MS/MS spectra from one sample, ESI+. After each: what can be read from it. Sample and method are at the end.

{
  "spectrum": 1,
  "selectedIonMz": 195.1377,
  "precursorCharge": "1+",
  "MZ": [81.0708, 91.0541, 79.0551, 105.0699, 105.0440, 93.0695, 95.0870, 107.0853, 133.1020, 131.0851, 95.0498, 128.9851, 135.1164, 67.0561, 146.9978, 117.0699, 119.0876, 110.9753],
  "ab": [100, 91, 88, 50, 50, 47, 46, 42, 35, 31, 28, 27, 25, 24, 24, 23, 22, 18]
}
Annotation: The ion is C12H19O2+. Eluted at 4.6 min.
Assigned peaks: 135.1164 C10H15+ (C2H4O2 lost) | 133.1020 C10H13+ (C2H6O2 lost) | 131.0851 C10H11+ (C2H8O2 lost) | 117.0699 C9H9+ (C3H10O2 lost) | 107.0853 C8H11+ (C4H8O2 lost) | 105.0699 C8H9+ (C4H10O2 lost) | 95.0870 C7H11+ (C5H8O2 lost) | 95.0498 C6H7O+ (C6H12O lost) | 93.0695 C7H9+ (C5H10O2 lost) | 91.0541 C7H7+ (C5H12O2 lost) | 81.0708 C6H9+ (C6H10O2 lost) | 79.0551 C6H7+ (C6H12O2 lost) | 67.0561 C5H7+ (C7H12O2 lost)

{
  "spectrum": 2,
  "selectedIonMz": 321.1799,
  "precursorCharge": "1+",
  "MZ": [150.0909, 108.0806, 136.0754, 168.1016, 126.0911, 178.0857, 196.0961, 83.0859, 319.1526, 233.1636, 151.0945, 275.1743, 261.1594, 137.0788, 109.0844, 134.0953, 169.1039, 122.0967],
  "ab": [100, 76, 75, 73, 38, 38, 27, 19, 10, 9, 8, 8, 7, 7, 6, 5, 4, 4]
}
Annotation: Ion C17H25N2O4+, likely [M+H]+ of C17H24N2O4; structure open. Eluted at 3.9 min.
Assigned peaks: 275.1743 C16H23N2O2+ (CH2O2 lost) | 261.1594 C15H21N2O2+ (C2H4O2 lost) | 233.1636 C14H21N2O+ (C3H4O3 lost) | 196.0961 C10H14NO3+ (C7H11NO lost) | 178.0857 C10H12NO2+ (C7H13NO2 lost) | 168.1016 C9H14NO2+ (C8H11NO2 lost) | 150.0909 C9H12NO+ (C8H13NO3 lost) | 136.0754 C8H10NO+ (C9H15NO3 lost) | 134.0953 C9H12N+ (C8H13NO4 lost) | 126.0911 C7H12NO+ (C10H13NO3 lost) | 108.0806 C7H10N+ | 83.0859 C6H11+

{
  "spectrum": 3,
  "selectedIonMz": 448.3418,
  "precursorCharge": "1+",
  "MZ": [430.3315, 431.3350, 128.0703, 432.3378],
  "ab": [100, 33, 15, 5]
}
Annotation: The ion is C27H46NO4+. Class: Steroids and steroid derivatives. Eluted at 4.1 min.
Assigned peaks: 430.3315 C27H44NO3+ (H2O lost) | 128.0703 C6H10NO2+

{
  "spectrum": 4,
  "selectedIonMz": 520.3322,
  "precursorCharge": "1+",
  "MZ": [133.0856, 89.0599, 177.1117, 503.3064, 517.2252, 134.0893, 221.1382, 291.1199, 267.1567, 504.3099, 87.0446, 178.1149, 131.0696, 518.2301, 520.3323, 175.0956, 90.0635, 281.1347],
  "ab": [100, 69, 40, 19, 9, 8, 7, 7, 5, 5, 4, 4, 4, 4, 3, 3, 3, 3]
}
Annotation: C22H46O12, seen as [M+NH4]+; assigned to undecaethylene glycol, OCCOCCOCCOCCOCCOCCOCCOCCOCCOCCOCCO. Eluted at 3.2 min.
Structure candidates for C22H46O12 [M+NH4]+, most likely first: undecaethylene glycol, OCCOCCOCCOCCOCCOCCOCCOCCOCCOCCOCCO: 93% | not listed: 7%
Assigned peaks: 520.3323 C22H50NO12+ precursor | 503.3064 C22H47O12+ (NH3 lost) | 267.1567 C15H23O4+ | 221.1382 C10H21O5+ (*CCOCCOCCOCCOCCO) | 177.1117 C8H17O4+ (*CCOCCOCCOCCO) | 133.0856 C6H13O3+ (*CCOCCOCCO) | 89.0599 C4H9O2+ (*CCOCCO) | 87.0446 C4H7O2+

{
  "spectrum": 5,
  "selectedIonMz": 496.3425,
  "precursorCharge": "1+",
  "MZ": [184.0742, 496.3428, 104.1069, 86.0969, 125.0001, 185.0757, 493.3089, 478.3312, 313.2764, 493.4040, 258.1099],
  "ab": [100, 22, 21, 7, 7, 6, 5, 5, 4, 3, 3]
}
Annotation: The ion is C24H51NO7P+. Eluted at 6.5 min.
Assigned peaks: 496.3428 C24H51NO7P+ precursor | 478.3312 C24H49NO6P+ (H2O lost) | 125.0001 C2H6O4P+ | 104.1069 C5H14NO+ | 86.0969 C5H12N+

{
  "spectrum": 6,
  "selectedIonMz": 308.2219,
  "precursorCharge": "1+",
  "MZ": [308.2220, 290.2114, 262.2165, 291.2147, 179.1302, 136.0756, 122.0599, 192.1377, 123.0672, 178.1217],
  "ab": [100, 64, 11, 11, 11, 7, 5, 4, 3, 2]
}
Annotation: Ion C18H30NO3+, likely [M+H]+ of C18H29NO3; structure open. Eluted at 4.2 min.
Structure candidates for C18H29NO3 [M+H]+, most likely first: 1-hydroxy-12-(5-hydroxy-6-methylpyridin-2-yl)dodecan-6-one, Cc1nc(CCCCCCC(=O)CCCCCO)ccc1O: 7% | CCCCCc1nc(CCCCCCCC(=O)O)ccc1O (in silico): 6% | not listed: 87%
Assigned peaks: 308.2220 C18H30NO3+ precursor | 290.2114 C18H28NO2+ (H2O lost) | 262.2165 C17H28NO+ (CH2O2 lost) | 192.1377 C12H18NO+ (C6H12O2 lost) | 136.0756 C8H10NO+ (C10H20O2 lost) | 122.0599 C7H8NO+ (C11H22O2 lost)

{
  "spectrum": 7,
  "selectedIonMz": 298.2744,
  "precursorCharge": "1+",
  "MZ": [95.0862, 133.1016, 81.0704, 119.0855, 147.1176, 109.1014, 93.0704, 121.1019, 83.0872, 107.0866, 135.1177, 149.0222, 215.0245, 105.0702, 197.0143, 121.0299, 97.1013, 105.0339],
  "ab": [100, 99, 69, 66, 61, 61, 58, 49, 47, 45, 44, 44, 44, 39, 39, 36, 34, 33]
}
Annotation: The ion is C18H36NO2+. Eluted at 5.2 min.
Structure candidates for C18H32O2 [M+NH4]+, most likely first: 7-[(2S)-2-octylcyclopropylidene]heptanoic acid, CCCCCCCCC1CC1=CCCCCCC(=O)O: 6% | 6-[(Z)-tridec-4-enyl]oxan-2-one, CCCCCCCCC=CCCCC1CCCC(=O)O1: 3% | not listed: 91%
Assigned peaks: 147.1176 C11H15+ (C7H21NO2 lost) | 135.1177 C10H15+ (C8H21NO2 lost) | 133.1016 C10H13+ (C8H23NO2 lost) | 121.1019 C9H13+ (C9H23NO2 lost) | 119.0855 C9H11+ (C9H25NO2 lost) | 109.1014 C8H13+ (C10H23NO2 lost) | 107.0866 C8H11+ (C10H25NO2 lost) | 105.0702 C8H9+ (C10H27NO2 lost) | 97.1013 C7H13+ | 95.0862 C7H11+ | 93.0704 C7H9+ | 83.0872 C6H11+ | 81.0704 C6H9+

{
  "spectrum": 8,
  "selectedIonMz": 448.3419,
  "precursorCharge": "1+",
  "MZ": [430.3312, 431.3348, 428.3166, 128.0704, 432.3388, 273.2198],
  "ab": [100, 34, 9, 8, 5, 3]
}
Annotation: The ion is C27H46NO4+. Eluted at 4.0 min.
Assigned peaks: 430.3312 C27H44NO3+ (H2O lost) | 128.0704 C6H10NO2+

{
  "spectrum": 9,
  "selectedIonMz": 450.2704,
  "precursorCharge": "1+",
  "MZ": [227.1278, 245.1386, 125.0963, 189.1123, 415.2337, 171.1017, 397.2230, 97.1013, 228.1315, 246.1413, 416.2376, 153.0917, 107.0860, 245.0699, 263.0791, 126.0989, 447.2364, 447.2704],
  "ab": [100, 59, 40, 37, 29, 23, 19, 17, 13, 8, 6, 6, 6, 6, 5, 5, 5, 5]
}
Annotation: Tentative composition C21H40NO9+. Eluted at 4.8 min.
Assigned peaks: 415.2337 C21H35O8+ (H2O + NH3 lost) | 397.2230 C21H33O7+ (2 H2O + NH3 lost) | 263.0791 C10H15O8+ (C11H25NO lost) | 245.1386 C12H21O5+ | 227.1278 C12H19O4+ | 189.1123 C9H17O4+ | 171.1017 C9H15O3+ | 153.0917 C9H13O2+ | 125.0963 C8H13O+ | 107.0860 C8H11+ | 97.1013 C7H13+

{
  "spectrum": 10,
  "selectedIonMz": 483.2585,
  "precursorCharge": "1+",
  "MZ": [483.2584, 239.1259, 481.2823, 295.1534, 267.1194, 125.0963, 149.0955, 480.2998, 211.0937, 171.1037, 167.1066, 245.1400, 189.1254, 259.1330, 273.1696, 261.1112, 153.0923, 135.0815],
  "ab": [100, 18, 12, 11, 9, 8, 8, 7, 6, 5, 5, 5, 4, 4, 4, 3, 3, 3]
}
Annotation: Ion C23H40NaO9+, likely [M+Na]+ of C23H40O9; structure open. Class: Glycerolipids. Eluted at 5.7 min.
Assigned peaks: 483.2584 C23H40NaO9+ precursor | 267.1194 C12H20NaO5+ | 245.1400 C12H21O5+ | 211.0937 C9H16NaO4+ | 167.1066 C10H15O2+ | 153.0923 C9H13O2+ | 135.0815 C9H11O+ | 125.0963 C8H13O+

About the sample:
Source: Homo sapiens
Mass spectrometer: impact
Sample: method: C18 RP-UHPLC, positive mode, Bruker Maxis Impact; material: Stool
Data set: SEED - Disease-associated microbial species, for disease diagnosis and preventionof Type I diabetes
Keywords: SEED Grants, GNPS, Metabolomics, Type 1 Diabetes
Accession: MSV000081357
